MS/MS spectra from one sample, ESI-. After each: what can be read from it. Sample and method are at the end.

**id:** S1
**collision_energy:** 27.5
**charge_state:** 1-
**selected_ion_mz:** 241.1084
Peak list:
199.0977|100 C10H15O4-
59.0138|60 C2H3O2-
137.0973|30 C9H13O-
87.0453|18 C4H7O2-
181.0873|16 C10H13O3-
107.0868|15 C8H11-
241.1083|14 C12H17O5- precursor
169.1236|12 C10H17O2-
213.1135|7 C11H17O4-
135.0817|6 C9H11O-
69.0346|5 C4H5O-
72.9932|4 C2HO3-
57.0344|4 C3H5O-
139.1128|4 C9H15O-
200.1009|3
ID: Composition C12H17O5-; not identified further. Estimated probability 1.00.

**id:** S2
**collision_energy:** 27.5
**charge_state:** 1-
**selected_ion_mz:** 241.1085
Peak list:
197.1185|100 C11H17O3-
241.1084|71 C12H17O5- precursor
179.1082|7 C11H15O2-
71.0503|4 C4H7O-
83.0503|4
153.1285|3
69.0348|3
ID: Ion C12H17O5-, likely [M-H]- of C12H18O5; structure open. Estimated probability 1.00.

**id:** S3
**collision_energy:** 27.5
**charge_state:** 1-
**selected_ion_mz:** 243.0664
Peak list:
243.0663|100 C14H11O4- precursor
225.0558|31 C14H9O3-
161.0246|20 C9H5O3-
181.0661|9 C13H9O-
89.0398|7 C7H5-
197.0610|3 C13H9O2-
227.0347|3 C13H7O4-
174.0321|2
171.0818|2 C12H11O-
160.0168|2
226.0595|1
228.0426|1
201.0557|1 C12H9O3-
213.0194|1
169.0658|1
199.0398|1
215.0714|1
199.0769|1
157.0659|1
ID: Composition C14H11O4-; not identified further. Estimated probability 1.00.

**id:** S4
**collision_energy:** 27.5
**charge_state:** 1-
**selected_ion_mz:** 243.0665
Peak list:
243.0663|100 C14H11O4- precursor
201.0559|47 C12H9O3-
159.0453|17 C10H7O2-
200.0481|16 C12H8O3-•
173.0609|14 C11H9O2-
199.0401|12 C12H7O3-
172.0532|10 C11H8O2-•
225.0560|10 C14H9O3-
215.0715|9 C13H11O3-
183.0454|7 C12H7O2-
175.0402|6 C10H7O3-
157.0659|6 C11H9O-
59.0139|5 C2H3O2-
182.0373|5
158.0376|5
185.0243|5
171.0452|4 C11H7O2-
197.0611|4 C13H9O2-
186.0326|4
199.0766|3 C13H11O2-
228.0440|3
187.0765|3 C12H11O2-
ID: Composition C14H11O4-; not identified further. Estimated probability 1.00.

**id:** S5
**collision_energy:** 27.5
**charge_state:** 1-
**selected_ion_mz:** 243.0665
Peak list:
243.0665|100 C14H11O4- precursor
175.0403|40 C10H7O3-
185.0246|23
159.0453|11 C10H7O2-
215.0718|10 C13H11O3-
213.0198|8
158.0374|7 C10H6O2-•
187.0402|4 C11H7O3-
200.0482|3
147.0453|3 C9H7O2-
171.0819|2 C12H11O-
214.0277|2
85.0045|2
145.0293|2 C9H5O2-
176.0430|1
186.0302|1
ID: Composition C14H11O4-; not identified further. Estimated probability 1.00.

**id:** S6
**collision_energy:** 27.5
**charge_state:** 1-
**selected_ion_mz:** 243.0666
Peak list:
243.0663|100 C14H11O4- precursor
199.0766|12 C13H11O2-
107.0505|8 C7H7O-
155.0870|8 C12H11-
171.0816|7 C12H11O-
215.0714|5 C13H11O3-
79.0555|4 C6H7-
156.0586|2 C11H8O-•
181.0659|2 C13H9O-
130.0424|2 C9H6O-•
103.0554|1 C8H7-
143.0869|1 C11H11-
187.0766|1 C12H11O2-
81.0348|1 C5H5O-
128.0633|1 C10H8-•
85.0044|1
146.0252|1
107.0140|1
197.0615|1 C13H9O2-
110.0252|1
89.0397|1 C7H5-
91.0555|1 C7H7-
ID: Composition C14H11O4-; not identified further. Estimated probability 1.00.

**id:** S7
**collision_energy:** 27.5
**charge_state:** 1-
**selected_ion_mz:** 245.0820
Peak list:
245.0820|100 C14H13O4- precursor
203.0715|35 C12H11O3-
187.0402|15 C11H7O3-
161.0609|13 C10H9O2-
188.0480|13 C11H8O3-•
159.0453|11 C10H7O2-
175.0765|8 C11H11O2-
109.0296|8 C6H5O2-
175.0403|7 C10H7O3-
227.0716|7 C14H11O3-
202.0637|6 C12H10O3-•
81.0346|6 C5H5O-
123.0453|6 C7H7O2-
95.0503|4 C6H7O-
173.0609|4 C11H9O2-
212.0481|3
146.0374|3
160.0531|3
199.0766|3 C13H11O2-
121.0297|3 C7H5O2-
147.0453|2 C9H7O2-
162.0324|2
ID: Composition C14H13O4-; not identified further. Estimated probability 1.00.

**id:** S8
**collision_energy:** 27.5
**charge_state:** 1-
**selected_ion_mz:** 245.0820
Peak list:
245.0821|100 C14H13O4- precursor
190.0274|23 C10H6O4-•
132.0218|12
118.0427|7 C8H6O-•
162.0327|7 C9H6O3-•
230.0585|7 C13H10O4-•
201.0923|4 C13H13O2-
105.0347|4 C7H5O-
222.0171|4
173.0970|2 C12H13O-
229.0501|2 C13H9O4-
134.0380|2
158.0379|2
185.0609|1 C12H9O2-
109.0656|1 C7H9O-
217.0872|1 C13H13O3-
191.0309|1
104.0270|1
130.0426|1
ID: Composition C14H13O4-; not identified further. Likely class: Coumarins and derivatives. Estimated probability 1.00.

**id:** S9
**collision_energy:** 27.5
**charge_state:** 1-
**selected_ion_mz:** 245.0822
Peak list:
245.0820|100 C14H13O4- precursor
190.0273|43 C10H6O4-•
201.0198|10
189.0198|9
118.0426|8 C8H6O-•
202.0273|7 C11H6O4-•
176.0116|5
162.0322|5 C9H6O3-•
222.0171|4
230.0580|4
229.0507|3 C13H9O4-
161.0246|3 C9H5O3-
134.0371|3
148.0169|3
230.0219|2
174.0321|1
205.0144|1
191.0305|1
ID: Composition C14H13O4-; not identified further. Estimated probability 1.00.

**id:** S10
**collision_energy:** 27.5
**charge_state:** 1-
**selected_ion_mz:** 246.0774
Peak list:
246.0774|100 C13H12NO4- precursor
159.0817|63 C11H11O-
202.0874|52 C12H12NO2-
141.0712|37 C11H9-
157.0659|18 C11H9O-
59.0140|15 C2H3O2-
156.0821|14 C11H10N-
203.0718|11 C12H11O3-
185.0612|10 C12H9O2-
143.0506|8 C10H7O-
130.0424|8 C9H6O-•
131.0505|8 C9H7O-
117.0711|7 C9H9-
184.0770|5 C12H10NO-
173.0613|4 C11H9O2-
105.0710|4 C8H9-
174.0922|4 C11H12NO-
147.0451|3 C9H7O2-
119.0504|3 C8H7O-
151.0411|3 C8H7O3-
186.0570|2
142.0748|2
ID: Composition C13H12NO4-; not identified further. Estimated probability 0.99.

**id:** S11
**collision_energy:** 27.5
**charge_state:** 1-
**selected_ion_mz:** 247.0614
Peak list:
185.0609|100 C12H9O2-
184.0530|45 C12H8O2-•
151.0402|27 C8H7O3-
159.0818|24 C11H11O-
143.0504|22 C10H7O-
157.0660|17 C11H9O-
203.0718|13 C12H11O3-
161.0610|9 C10H9O2-
107.0504|9 C7H7O-
247.0611|9 C13H11O5- precursor
83.0140|7 C4H3O2-
158.0375|7
123.0454|6 C7H7O2-
144.0590|5
149.0243|5 C8H5O3-
133.0661|4 C9H9O-
109.0297|4 C6H5O2-
133.0294|4
147.0455|3
ID: Ion C13H11O5-, likely [M-H]- of C13H12O5; structure open. Estimated probability 0.99.
Ranked candidates for C13H12O5 [M-H]-: O=C1C=CC2(CC(O)c3c(O)cccc3C2O)O1: 0.16; O=C1C=CC2(CC(O)C(c3ccc(O)cc3)O2)O1 (in silico): 0.11; O=C1OC2CC1(O)C=C(c1cccc(O)c1)C2O: 0.03; something else: 0.70

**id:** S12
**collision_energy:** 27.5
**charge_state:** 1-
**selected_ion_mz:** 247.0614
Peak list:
151.0402|100 C8H7O3-
141.0712|49 C11H9-
107.0504|40 C7H7O-
185.0608|32 C12H9O2-
247.0610|21 C13H11O5- precursor
159.0817|21 C11H11O-
203.0716|16 C12H11O3-
133.0298|12 C8H5O2-
109.0295|10 C6H5O2-
131.0868|8 C10H11-
157.0659|5 C11H9O-
123.0456|5 C7H7O2-
81.0346|4
149.0244|3
ID: Ion C13H11O5-, likely [M-H]- of C13H12O5; structure open. Estimated probability 1.00.
Ranked candidates for C13H12O5 [M-H]-: CC1=CC(OC=C2C(=O)OC3C=CCC23)OC1=O: 0.22; CC1=CC(OC(=O)C2=COC3C=CCC23)OC1=O: 0.03; something else: 0.75

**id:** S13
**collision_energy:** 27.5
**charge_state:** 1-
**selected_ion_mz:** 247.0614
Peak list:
151.0402|100 C8H7O3-
141.0712|52 C11H9-
107.0504|37 C7H7O-
185.0609|36 C12H9O2-
159.0816|24 C11H11O-
247.0612|19 C13H11O5- precursor
203.0714|16 C12H11O3-
133.0296|13 C8H5O2-
115.0765|12
109.0296|12 C6H5O2-
157.0656|7 C11H9O-
131.0870|7 C10H11-
59.0138|6 C2H3O2-
123.0455|5 C7H7O2-
81.0347|4 C5H5O-
87.0087|3
112.9880|3
ID: Ion C13H11O5-, likely [M-H]- of C13H12O5; structure open. Estimated probability 1.00.
Ranked candidates for C13H12O5 [M-H]-: CC1=CC(OC=C2C(=O)OC3C=CCC23)OC1=O: 0.22; CC1=CC(OC(=O)C2=COC3C=CCC23)OC1=O: 0.03; something else: 0.75

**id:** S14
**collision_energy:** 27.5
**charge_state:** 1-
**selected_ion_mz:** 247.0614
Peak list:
151.0402|100 C8H7O3-
107.0504|34 C7H7O-
141.0711|18 C11H9-
247.0613|17 C13H11O5- precursor
143.0505|14 C10H7O-
161.0610|12 C10H9O2-
185.0608|11 C12H9O2-
133.0296|10 C8H5O2-
109.0296|9 C6H5O2-
159.0818|9 C11H11O-
203.0716|6 C12H11O3-
123.0454|4 C7H7O2-
83.0140|3
157.0659|3
81.0348|3
ID: Ion C13H11O5-, likely [M-H]- of C13H12O5; structure open. Estimated probability 1.00.
Ranked candidates for C13H12O5 [M-H]-: CC1=CC(OC=C2C(=O)OC3C=CCC23)OC1=O: 0.22; CC1=CC(OC(=O)C2=COC3C=CCC23)OC1=O: 0.03; something else: 0.75

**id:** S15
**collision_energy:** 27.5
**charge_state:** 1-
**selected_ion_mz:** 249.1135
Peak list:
205.1236|100 C13H17O2-
137.0610|89 C8H9O2-
123.0454|76 C7H7O2-
249.1135|69 C14H17O4- precursor
73.0296|64 C3H5O2-
95.0503|26 C6H7O-
177.1286|19 C12H17O-
109.0661|15 C7H9O-
161.1342|14 C12H17-
85.0295|12 C4H5O2-
205.0338|8
108.0221|8
234.0364|8
69.0344|6 C4H5O-
161.0973|5 C11H13O-
107.0503|5 C7H7O-
175.0762|4 C11H11O2-
105.0713|4
83.0138|4
97.0661|4
206.1263|3
203.1081|3
ID: Composition C14H17O4-; not identified further. Estimated probability 1.00.

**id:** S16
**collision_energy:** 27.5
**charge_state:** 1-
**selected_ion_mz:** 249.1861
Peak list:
249.1859|100 C16H25O2- precursor
205.1598|15 C14H21O-
59.0138|6 C2H3O2-
61.9883|2
205.1233|2 C13H17O2-
218.1193|1
177.1651|1 C13H21-
205.1965|1 C15H25-
231.1763|1 C16H23O-
83.0506|1 C5H7O-
234.1130|1
235.1213|1
165.0191|1
ID: Composition C16H25O2-; not identified further. Estimated probability 1.00.

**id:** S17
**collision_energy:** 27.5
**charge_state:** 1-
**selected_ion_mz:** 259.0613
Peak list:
259.0612|100 C14H11O5- precursor
231.0664|22 C13H11O4-
190.0273|16 C10H6O4-•
189.0558|8 C11H9O3-
132.0218|8
216.0428|6 C12H8O4-•
162.0324|6 C9H6O3-•
118.0426|4 C8H6O-•
119.0504|4 C8H7O-
201.0195|4
222.0170|4
215.0708|3 C13H11O3-
187.0765|3 C12H11O2-
159.0815|3 C11H11O-
153.0193|3 C7H5O4-
241.0506|2 C14H9O4-
244.0376|2 C13H8O5-•
230.0587|2
200.0482|2
158.0375|2
109.0295|1 C6H5O2-
189.0191|1
ID: Ion C14H11O5-, likely [M-H]- of C14H12O5; structure open. Estimated probability 0.99.

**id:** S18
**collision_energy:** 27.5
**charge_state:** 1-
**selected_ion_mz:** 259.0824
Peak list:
127.0767|100 C7H11O2-
59.0138|91 C2H3O2-
149.0092|91 C4H5O6-
87.0088|63 C3H3O3-
112.9882|62 C4HO4-
103.0039|36 C3H3O4-
72.9930|14 C2HO3-
259.0827|8 C11H15O7- precursor
130.9989|6 C4H3O5-
84.9932|5 C3HO3-
ID: Ion C11H15O7-, likely [M-H]- of C11H16O7; structure open. Estimated probability 0.99.

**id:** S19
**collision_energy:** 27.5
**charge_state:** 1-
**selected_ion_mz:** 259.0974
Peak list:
244.0742|100 C14H12O4-•
259.0975|94 C15H15O4- precursor
243.0664|35 C14H11O4-
199.0765|20 C13H11O2-
201.0199|9
203.0358|9 C11H7O4-
189.0191|7
229.0505|7 C13H9O4-
227.0712|6 C14H11O3-
172.0894|5
188.0843|5
245.0770|4
201.0558|3
ID: Composition C15H15O4-; not identified further. Likely class: Coumarins and derivatives. Estimated probability 1.00.

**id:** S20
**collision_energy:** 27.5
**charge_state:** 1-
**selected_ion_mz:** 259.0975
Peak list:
244.0741|100 C14H12O4-•
201.0195|96
259.0976|89 C15H15O4- precursor
189.0195|77
243.0663|23 C14H11O4-
227.0716|22 C14H11O3-
229.0507|13 C13H9O4-
225.0562|8 C14H9O3-
215.0350|5 C12H7O4-
228.0427|5
117.0348|4 C8H5O-
245.0770|4
161.0247|4
202.0229|3
203.0353|3
ID: Ion C15H15O4-, likely [M-H]- of C15H16O4; structure open. Likely class: Coumarins and derivatives. Estimated probability 0.99.

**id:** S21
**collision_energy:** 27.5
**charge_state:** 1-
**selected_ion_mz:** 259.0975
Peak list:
244.0741|100 C14H12O4-•
259.0976|98 C15H15O4- precursor
201.0194|97
189.0195|74
243.0663|23 C14H11O4-
227.0714|21 C14H11O3-
229.0505|14 C13H9O4-
225.0563|7 C14H9O3-
215.0358|5 C12H7O4-
228.0430|5
117.0348|5 C8H5O-
245.0776|4
203.0354|4
ID: Ion C15H15O4-, likely [M-H]- of C15H16O4; structure open. Likely class: Coumarins and derivatives. Estimated probability 0.99.

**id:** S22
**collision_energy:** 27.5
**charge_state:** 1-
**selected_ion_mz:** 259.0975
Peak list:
244.0741|100 C14H12O4-•
259.0976|29 C15H15O4- precursor
243.0663|28 C14H11O4-
199.0767|10 C13H11O2-
229.0506|6 C13H9O4-
203.0355|5 C11H7O4-
227.0714|5 C14H11O3-
201.0197|5
172.0893|4
245.0777|4
188.0844|3
189.0193|3
ID: Composition C15H15O4-; not identified further. Likely class: Coumarins and derivatives. Estimated probability 1.00.

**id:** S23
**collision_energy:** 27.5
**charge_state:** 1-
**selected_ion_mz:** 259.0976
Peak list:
259.0975|100 C15H15O4- precursor
190.0274|16 C10H6O4-•
201.0196|11
132.0219|10
229.0504|8 C13H9O4-
230.0580|7 C13H10O4-•
162.0325|4 C9H6O3-•
118.0428|4 C8H6O-•
221.8427|4
222.0166|3
244.0750|3 C14H12O4-•
215.1080|2 C14H15O2-
105.0348|2 C7H5O-
189.0196|2
223.8402|2
187.1128|1 C13H15O-
158.0372|1
222.8427|1
134.0375|1
185.0606|1 C12H9O2-
243.0657|1 C14H11O4-
104.0270|1
ID: Ion C15H15O4-, likely [M-H]- of C15H16O4; structure open. Estimated probability 0.99.

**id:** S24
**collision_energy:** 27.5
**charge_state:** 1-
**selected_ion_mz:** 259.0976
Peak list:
259.0978|100 C15H15O4- precursor
201.0196|99
244.0742|98 C14H12O4-•
189.0196|81
243.0664|22 C14H11O4-
227.0717|20 C14H11O3-
229.0508|12 C13H9O4-
225.0556|8 C14H9O3-
161.0244|6 C9H5O3-
228.0437|5
215.0351|5 C12H7O4-
203.0347|5 C11H7O4-
117.0348|5 C8H5O-
173.0244|4
89.0397|4
245.0777|3
ID: Ion C15H15O4-, likely [M-H]- of C15H16O4; structure open. Likely class: Coumarins and derivatives. Estimated probability 0.99.

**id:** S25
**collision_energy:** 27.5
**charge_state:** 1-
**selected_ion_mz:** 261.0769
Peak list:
261.0769|100 C14H13O5- precursor
243.0663|31 C14H11O4-
203.0351|27 C11H7O4-
161.0246|14 C9H5O3-
225.0560|11 C14H9O3-
202.0274|7 C11H6O4-•
190.0273|6 C10H6O4-•
189.0193|4
174.0325|3 C10H6O3-•
89.0399|2 C7H5-
201.0196|2
181.0663|2 C13H9O-
244.0706|1
118.0425|1
175.0405|1
131.0507|1
204.0387|1
ID: Ion C14H13O5-, likely [M-H]- of C14H14O5; structure open. Estimated probability 1.00.

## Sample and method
Species named by the depositors: Clematis chinensis
MS platform: Q Exactive
Data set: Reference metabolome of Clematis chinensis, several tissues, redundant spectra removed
